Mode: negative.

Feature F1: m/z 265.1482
strong (>30%): 96.960 [HO4S-] 265.148 [precursor]
medium (5-30%): 79.957
weak (<5%): 95.952 237.895
-> Dodecyl sulfate, CCCCCCCCCCCCOS(=O)(=O)O or a close isomer (C12H26O4S, [M-H]-). Class: Organic sulfuric acids and derivatives. tR 1.2 min. Energy setting: 57.
Candidates for C12H26O4S [M-H]-, with the chance of each: Dodecyl sulfate, CCCCCCCCCCCCOS(=O)(=O)O (91%); not listed (9%)

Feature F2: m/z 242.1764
strong (>30%): 242.176 [precursor]
medium (5-30%): 68.996 103.920 112.986 181.160 [C12H21O- loss of CH3NO2] 224.166 [C13H22NO2- loss of H2O] 225.150 [C13H21O3- loss of NH3]
weak (<5%): 61.988 99.926 103.019 115.921 116.929 128.152 148.866 149.913 198.187 [C12H24NO- loss of CO2] 212.911 213.917 215.933
-> C13H24NO3-; most likely C13H25NO3 as [M-H]-. No structure assigned. tR 1.3 min. Energy setting: 57.
Candidates for C13H25NO3 [M-H]-, with the chance of each: 13-amino-13-oxotridecanoic acid, NC(=O)CCCCCCCCCCCC(=O)O (in silico) (19%); not listed (81%)

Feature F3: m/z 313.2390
strong (>30%): 75.009 [C2H3O3-]
medium (5-30%): 185.008 242.134 255.233 [C16H31O2- loss of C2H2O2] 313.240 [precursor]
-> The ion is C18H33O4-. tR 1.2 min. Energy setting: 57.

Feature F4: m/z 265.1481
strong (>30%): 96.960 [HO4S-] 265.148 [precursor]
medium (5-30%): 79.957
weak (<5%): 95.952
-> Dodecyl sulfate, CCCCCCCCCCCCOS(=O)(=O)O or a close isomer (C12H26O4S, [M-H]-). tR 1.1 min. Energy setting: 57.
Candidates for C12H26O4S [M-H]-, with the chance of each: Dodecyl sulfate, CCCCCCCCCCCCOS(=O)(=O)O (91%); not listed (9%)

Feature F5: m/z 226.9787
strong (>30%): 68.996 [CF3-] 112.986 [C2F3O2-]
weak (<5%): 98.891 149.126 160.164 206.829
-> The ion is C4HF6O4-. This ion alone may not settle the call. tR 1.3 min. Energy setting: 57.

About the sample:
Study organism: Eggerthella lenta
Mass spectrometer: Thermo Q Exactive HF hybrid Orbitrap
Run details: chromatography: HILIC; ACQUITY UPLC BEH Amide (150 x 2.1mm,1.7um); time: 44; material: Bacterial culture supernatant; time point: TP3; strain: 2243; arg group: HR
Project: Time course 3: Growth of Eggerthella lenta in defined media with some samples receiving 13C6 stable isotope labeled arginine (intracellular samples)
